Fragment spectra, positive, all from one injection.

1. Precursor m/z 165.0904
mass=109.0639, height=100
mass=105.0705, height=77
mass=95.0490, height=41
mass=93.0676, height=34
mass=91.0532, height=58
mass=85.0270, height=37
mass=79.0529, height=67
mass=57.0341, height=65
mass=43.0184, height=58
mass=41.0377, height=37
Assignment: Composition C10H13O2+; not identified further. Estimated probability 1.00.
Peak formulas, by exact mass: m/z 41.0377 C3H5+; m/z 43.0184 C2H3O+; m/z 57.0341 C3H5O+; m/z 79.0529 C6H7+ loss of C4H6O2; m/z 85.0270 C4H5O2+ loss of C6H8; m/z 91.0532 C7H7+ loss of C3H6O2; m/z 95.0490 C6H7O+ loss of C4H6O; m/z 105.0705 C8H9+ loss of C2H4O2; m/z 109.0639 C7H9O+ loss of C3H4O

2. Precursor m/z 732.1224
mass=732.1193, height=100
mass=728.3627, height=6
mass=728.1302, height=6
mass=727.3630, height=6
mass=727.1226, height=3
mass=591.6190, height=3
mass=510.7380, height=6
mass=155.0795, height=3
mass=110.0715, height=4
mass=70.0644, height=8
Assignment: No annotation.

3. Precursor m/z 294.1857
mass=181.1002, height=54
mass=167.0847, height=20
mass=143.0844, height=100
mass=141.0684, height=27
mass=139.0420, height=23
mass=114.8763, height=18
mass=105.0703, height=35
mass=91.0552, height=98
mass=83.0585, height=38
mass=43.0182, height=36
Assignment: Ion C20H24NO+, likely [M+H]+ of C20H23NO; structure open. Estimated probability 0.90.
Ranked candidates for C20H23NO [M+H]+: dexnafenodone, CN(C)CCC1(c2ccccc2)CCc2ccccc2C1=O 0.46; something else 0.54
Peak formulas, by exact mass: m/z 43.0182 C2H3O+; m/z 91.0552 C7H7+; m/z 105.0703 C8H9+; m/z 141.0684 C11H9+; m/z 143.0844 C11H11+; m/z 167.0847 C13H11+; m/z 181.1002 C14H13+

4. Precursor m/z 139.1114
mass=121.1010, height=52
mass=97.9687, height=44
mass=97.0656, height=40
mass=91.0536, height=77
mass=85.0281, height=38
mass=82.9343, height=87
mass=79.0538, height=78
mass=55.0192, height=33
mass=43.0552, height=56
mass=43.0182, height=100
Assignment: Composition C9H15O+; not identified further. Estimated probability 1.00.
Ranked candidates for C9H14O [M+H]+: Trans,cis-2,6-Nonadienal, CCC=CCCC=CC=O 0.23; CC(C)C1C=CC(=O)CC1 0.16; 2,4-Nonadienal, CCCCC=CC=CC=O 0.09; something else 0.52
Peak formulas, by exact mass: m/z 43.0182 C2H3O+ loss of C7H12; m/z 43.0552 C3H7+ loss of C6H8O; m/z 79.0538 C6H7+ loss of C3H8O; m/z 91.0536 C7H7+ loss of C2H8O; m/z 97.0656 C6H9O+ loss of C3H6; m/z 121.1010 C9H13+ loss of H2O

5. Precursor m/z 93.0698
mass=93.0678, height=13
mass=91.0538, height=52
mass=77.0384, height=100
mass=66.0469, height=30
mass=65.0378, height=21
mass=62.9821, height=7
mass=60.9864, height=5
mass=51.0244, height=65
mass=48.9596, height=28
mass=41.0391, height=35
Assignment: Composition C7H9+; not identified further. Estimated probability 1.00.
Peak formulas, by exact mass: m/z 41.0391 C3H5+ loss of C4H4; m/z 65.0378 C5H5+ loss of C2H4; m/z 77.0384 C6H5+ loss of CH4

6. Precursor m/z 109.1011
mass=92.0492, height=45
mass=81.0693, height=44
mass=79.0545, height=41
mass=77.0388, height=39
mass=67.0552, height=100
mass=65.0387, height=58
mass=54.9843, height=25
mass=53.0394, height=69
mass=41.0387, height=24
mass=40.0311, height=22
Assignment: Composition C8H13+; not identified further. Estimated probability 0.95.
Peak formulas, by exact mass: m/z 41.0387 C3H5+ loss of C5H8; m/z 53.0394 C4H5+ loss of C4H8; m/z 65.0387 C5H5+ loss of C3H8; m/z 67.0552 C5H7+ loss of C3H6; m/z 79.0545 C6H7+ loss of C2H6; m/z 81.0693 C6H9+ loss of C2H4

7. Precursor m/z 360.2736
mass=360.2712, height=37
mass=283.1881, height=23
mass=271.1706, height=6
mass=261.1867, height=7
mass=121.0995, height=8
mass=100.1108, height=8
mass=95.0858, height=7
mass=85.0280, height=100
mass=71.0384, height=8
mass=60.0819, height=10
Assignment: Lipid: CAR 12:0;O (C19H37NO5, [M+H]+).
Peak formulas, by exact mass: m/z 60.0819 C3H10N+; m/z 85.0280 C4H5O2+; m/z 95.0858 C7H11+; m/z 100.1108 C6H14N+; m/z 283.1881 C16H27O4+ loss of C3H11NO; m/z 360.2712 C19H38NO5+ (precursor)

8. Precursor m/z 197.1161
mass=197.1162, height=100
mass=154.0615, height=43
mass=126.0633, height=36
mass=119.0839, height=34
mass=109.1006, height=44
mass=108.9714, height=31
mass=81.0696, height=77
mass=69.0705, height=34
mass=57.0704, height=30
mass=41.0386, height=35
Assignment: Composition C11H17O3+; not identified further. Estimated probability 0.91.
Peak formulas, by exact mass: m/z 41.0386 C3H5+; m/z 57.0704 C4H9+; m/z 69.0705 C5H9+; m/z 81.0696 C6H9+; m/z 109.1006 C8H13+ loss of C3H4O3; m/z 197.1162 C11H17O3+ (precursor)

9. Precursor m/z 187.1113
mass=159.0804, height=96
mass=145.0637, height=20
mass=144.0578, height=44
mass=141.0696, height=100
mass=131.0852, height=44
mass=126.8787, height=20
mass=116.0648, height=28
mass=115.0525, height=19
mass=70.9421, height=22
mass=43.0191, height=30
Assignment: Ion C13H15O+, likely [M+H]+ of C13H14O; structure open. Estimated probability 0.92.
Peak formulas, by exact mass: m/z 131.0852 C10H11+ loss of C3H4O; m/z 141.0696 C11H9+ loss of C2H6O; m/z 159.0804 C11H11O+ loss of C2H4

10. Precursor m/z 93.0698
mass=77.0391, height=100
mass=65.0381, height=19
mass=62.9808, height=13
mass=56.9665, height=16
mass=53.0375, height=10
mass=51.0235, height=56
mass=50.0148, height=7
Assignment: Composition C7H9+; not identified further. Estimated probability 1.00.
Peak formulas, by exact mass: m/z 51.0235 C4H3+ loss of C3H6; m/z 53.0375 C4H5+ loss of C3H4; m/z 65.0381 C5H5+ loss of C2H4; m/z 77.0391 C6H5+ loss of CH4

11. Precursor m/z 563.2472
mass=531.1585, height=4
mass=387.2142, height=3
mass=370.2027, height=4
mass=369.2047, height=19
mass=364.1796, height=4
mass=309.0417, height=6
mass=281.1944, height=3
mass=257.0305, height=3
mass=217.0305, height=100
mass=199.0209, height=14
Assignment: Ion C27H40NaO11+, likely [M+Na]+ of C27H40O11; structure open. Estimated probability 0.93.
Peak formulas, by exact mass: m/z 199.0209 C6H8NaO6+; m/z 217.0305 C6H10NaO7+; m/z 309.0417 C8H14NaO11+

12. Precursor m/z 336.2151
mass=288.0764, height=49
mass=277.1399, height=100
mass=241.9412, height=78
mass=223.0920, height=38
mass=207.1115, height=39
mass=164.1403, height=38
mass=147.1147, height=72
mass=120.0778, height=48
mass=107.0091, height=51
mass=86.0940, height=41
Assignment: Not annotated.

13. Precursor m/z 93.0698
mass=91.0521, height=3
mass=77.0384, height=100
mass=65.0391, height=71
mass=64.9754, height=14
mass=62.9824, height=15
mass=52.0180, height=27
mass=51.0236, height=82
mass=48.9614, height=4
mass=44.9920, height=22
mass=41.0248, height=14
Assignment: Composition C7H9+; not identified further. Estimated probability 1.00.
Peak formulas, by exact mass: m/z 51.0236 C4H3+ loss of C3H6; m/z 65.0391 C5H5+ loss of C2H4; m/z 77.0384 C6H5+ loss of CH4

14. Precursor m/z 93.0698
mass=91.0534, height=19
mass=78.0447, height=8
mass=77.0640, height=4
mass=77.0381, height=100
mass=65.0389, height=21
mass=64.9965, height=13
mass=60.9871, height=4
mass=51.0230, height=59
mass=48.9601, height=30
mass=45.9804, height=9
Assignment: Composition C7H9+; not identified further. Estimated probability 1.00.
Peak formulas, by exact mass: m/z 51.0230 C4H3+ loss of C3H6; m/z 65.0389 C5H5+ loss of C2H4; m/z 77.0381 C6H5+ loss of CH4

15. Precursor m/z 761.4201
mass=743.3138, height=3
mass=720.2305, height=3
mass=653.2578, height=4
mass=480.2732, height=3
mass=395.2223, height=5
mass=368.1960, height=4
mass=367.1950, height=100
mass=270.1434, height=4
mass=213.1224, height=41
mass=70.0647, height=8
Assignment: No annotation.

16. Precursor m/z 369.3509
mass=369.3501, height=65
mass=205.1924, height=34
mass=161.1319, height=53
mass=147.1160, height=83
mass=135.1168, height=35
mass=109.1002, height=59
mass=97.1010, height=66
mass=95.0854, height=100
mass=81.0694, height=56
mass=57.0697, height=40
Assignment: Composition C27H45+; not identified further. Class: Steroids and steroid derivatives. Estimated probability 0.94.
Peak formulas, by exact mass: m/z 57.0697 C4H9+; m/z 81.0694 C6H9+; m/z 95.0854 C7H11+; m/z 97.1010 C7H13+; m/z 109.1002 C8H13+; m/z 135.1168 C10H15+; m/z 147.1160 C11H15+; m/z 161.1319 C12H17+; m/z 369.3501 C27H45+ (precursor)

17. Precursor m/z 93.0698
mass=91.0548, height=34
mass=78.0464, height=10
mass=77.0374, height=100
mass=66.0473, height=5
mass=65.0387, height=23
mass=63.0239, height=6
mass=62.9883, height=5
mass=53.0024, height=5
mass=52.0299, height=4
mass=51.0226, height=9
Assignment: Composition C7H9+; not identified further. Estimated probability 1.00.
Peak formulas, by exact mass: m/z 51.0226 C4H3+ loss of C3H6; m/z 63.0239 C5H3+ loss of C2H6; m/z 65.0387 C5H5+ loss of C2H4; m/z 77.0374 C6H5+ loss of CH4

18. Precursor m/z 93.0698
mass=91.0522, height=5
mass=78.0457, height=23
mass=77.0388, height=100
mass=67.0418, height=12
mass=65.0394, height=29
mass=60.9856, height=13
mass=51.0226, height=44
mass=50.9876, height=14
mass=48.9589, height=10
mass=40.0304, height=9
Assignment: Composition C7H9+; not identified further. Estimated probability 1.00.
Peak formulas, by exact mass: m/z 51.0226 C4H3+ loss of C3H6; m/z 65.0394 C5H5+ loss of C2H4; m/z 77.0388 C6H5+ loss of CH4

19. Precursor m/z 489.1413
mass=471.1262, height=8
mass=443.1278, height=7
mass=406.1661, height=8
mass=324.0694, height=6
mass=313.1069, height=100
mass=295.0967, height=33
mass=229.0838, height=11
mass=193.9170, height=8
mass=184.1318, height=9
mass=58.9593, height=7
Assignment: No annotation.

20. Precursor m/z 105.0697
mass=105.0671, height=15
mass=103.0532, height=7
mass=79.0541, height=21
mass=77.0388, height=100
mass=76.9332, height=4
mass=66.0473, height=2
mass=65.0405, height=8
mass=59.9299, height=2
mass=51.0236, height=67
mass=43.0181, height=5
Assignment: Composition C8H9+; not identified further. Estimated probability 1.00.
Peak formulas, by exact mass: m/z 51.0236 C4H3+ loss of C4H6; m/z 77.0388 C6H5+ loss of C2H4; m/z 79.0541 C6H7+ loss of C2H2

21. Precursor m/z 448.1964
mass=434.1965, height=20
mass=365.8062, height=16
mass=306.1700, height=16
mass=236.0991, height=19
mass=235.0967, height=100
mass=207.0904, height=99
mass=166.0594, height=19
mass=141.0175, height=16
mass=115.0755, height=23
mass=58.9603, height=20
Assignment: Not annotated.

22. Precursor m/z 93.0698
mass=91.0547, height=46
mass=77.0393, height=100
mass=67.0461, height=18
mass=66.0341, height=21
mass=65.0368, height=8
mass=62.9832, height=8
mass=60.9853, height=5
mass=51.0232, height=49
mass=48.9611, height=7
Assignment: Composition C7H9+; not identified further. Estimated probability 1.00.
Peak formulas, by exact mass: m/z 51.0232 C4H3+ loss of C3H6; m/z 77.0393 C6H5+ loss of CH4

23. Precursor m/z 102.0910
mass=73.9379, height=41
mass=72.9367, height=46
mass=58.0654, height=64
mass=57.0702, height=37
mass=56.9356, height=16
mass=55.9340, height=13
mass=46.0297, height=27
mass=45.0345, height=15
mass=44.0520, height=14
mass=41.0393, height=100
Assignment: Composition C5H12NO+; not identified further. Estimated probability 0.99.
Peak formulas, by exact mass: m/z 41.0393 C3H5+ loss of C2H7NO; m/z 45.0345 C2H5O+ loss of C3H7N; m/z 46.0297 CH4NO+ loss of C4H8; m/z 57.0702 C4H9+ loss of CH3NO; m/z 58.0654 C3H8N+ loss of C2H4O

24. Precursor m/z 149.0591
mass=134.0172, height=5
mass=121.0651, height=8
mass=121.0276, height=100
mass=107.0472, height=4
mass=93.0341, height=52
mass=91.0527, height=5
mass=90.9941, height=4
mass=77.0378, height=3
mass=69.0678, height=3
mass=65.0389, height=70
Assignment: Composition C9H9O2+; not identified further. Estimated probability 1.00.
Peak formulas, by exact mass: m/z 65.0389 C5H5+ loss of C4H4O2; m/z 91.0527 C7H7+ loss of C2H2O2; m/z 93.0341 C6H5O+ loss of C3H4O; m/z 121.0276 C7H5O2+ loss of C2H4; m/z 121.0651 C8H9O+ loss of CO

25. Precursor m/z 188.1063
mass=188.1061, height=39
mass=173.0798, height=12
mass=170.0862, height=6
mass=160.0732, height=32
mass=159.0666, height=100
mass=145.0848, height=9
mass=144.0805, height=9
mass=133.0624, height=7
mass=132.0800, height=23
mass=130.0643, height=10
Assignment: Ion C12H14NO+, likely [M+H]+ of C12H13NO; structure open. Estimated probability 0.97.
Ranked candidates for C12H13NO [M+H]+: 2-propylquinolin-4-ol, CCCc1cc(=O)c2ccccc2[nH]1 0.37; CCNc1cccc2cc(O)ccc12 (in silico) 0.04; something else 0.59
Peak formulas, by exact mass: m/z 130.0643 C9H8N+ loss of C3H6O; m/z 132.0800 C9H10N+ loss of C3H4O; m/z 144.0805 C10H10N+ loss of C2H4O; m/z 188.1061 C12H14NO+ (precursor)

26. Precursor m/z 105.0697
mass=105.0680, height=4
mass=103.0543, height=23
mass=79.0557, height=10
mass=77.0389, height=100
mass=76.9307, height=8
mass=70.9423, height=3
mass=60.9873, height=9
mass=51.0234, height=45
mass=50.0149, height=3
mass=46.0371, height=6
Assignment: Composition C8H9+; not identified further. Estimated probability 1.00.
Peak formulas, by exact mass: m/z 51.0234 C4H3+ loss of C4H6; m/z 77.0389 C6H5+ loss of C2H4

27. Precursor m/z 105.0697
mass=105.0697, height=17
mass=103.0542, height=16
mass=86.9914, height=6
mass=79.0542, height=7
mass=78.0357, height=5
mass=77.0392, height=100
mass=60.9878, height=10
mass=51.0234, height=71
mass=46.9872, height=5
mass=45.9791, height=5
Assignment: Composition C8H9+; not identified further. Estimated probability 1.00.
Peak formulas, by exact mass: m/z 51.0234 C4H3+ loss of C4H6; m/z 77.0392 C6H5+ loss of C2H4; m/z 79.0542 C6H7+ loss of C2H2; m/z 105.0697 C8H9+ (precursor)

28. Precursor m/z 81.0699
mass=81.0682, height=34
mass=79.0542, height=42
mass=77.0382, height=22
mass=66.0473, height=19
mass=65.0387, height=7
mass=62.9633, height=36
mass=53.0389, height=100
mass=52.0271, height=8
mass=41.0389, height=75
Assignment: Tentative composition C6H9+. Estimated probability 0.73.
Peak formulas, by exact mass: m/z 41.0389 C3H5+ loss of C3H4; m/z 53.0389 C4H5+ loss of C2H4; m/z 65.0387 C5H5+ loss of CH4

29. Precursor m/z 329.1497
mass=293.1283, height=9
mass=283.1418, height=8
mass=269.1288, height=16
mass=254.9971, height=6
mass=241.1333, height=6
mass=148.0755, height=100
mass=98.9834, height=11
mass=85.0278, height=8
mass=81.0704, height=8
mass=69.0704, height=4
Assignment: Tentative composition C18H21N2O4+. Estimated probability 0.69.
Peak formulas, by exact mass: m/z 69.0704 C5H9+; m/z 81.0704 C6H9+; m/z 85.0278 C4H5O2+; m/z 148.0755 C9H10NO+; m/z 241.1333 C15H17N2O+ loss of C3H4O3; m/z 269.1288 C16H17N2O2+ loss of C2H4O2; m/z 283.1418 C17H19N2O2+ loss of CH2O2; m/z 293.1283 C18H17N2O2+ loss of 2 H2O

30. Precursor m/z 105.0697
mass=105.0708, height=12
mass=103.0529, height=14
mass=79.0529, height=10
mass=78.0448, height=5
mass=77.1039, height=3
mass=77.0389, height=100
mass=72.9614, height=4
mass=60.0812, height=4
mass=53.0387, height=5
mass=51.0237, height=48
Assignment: Composition C8H9+; not identified further. Estimated probability 1.00.
Peak formulas, by exact mass: m/z 51.0237 C4H3+ loss of C4H6; m/z 53.0387 C4H5+ loss of C4H4; m/z 77.0389 C6H5+ loss of C2H4; m/z 79.0529 C6H7+ loss of C2H2; m/z 105.0708 C8H9+ (precursor)

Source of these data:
Organism or sample type: Homo sapiens
Instrument: 6545 Q-TOF LC/MS
Study: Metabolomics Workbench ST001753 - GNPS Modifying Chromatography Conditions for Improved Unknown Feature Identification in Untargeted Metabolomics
Keywords: GNPS
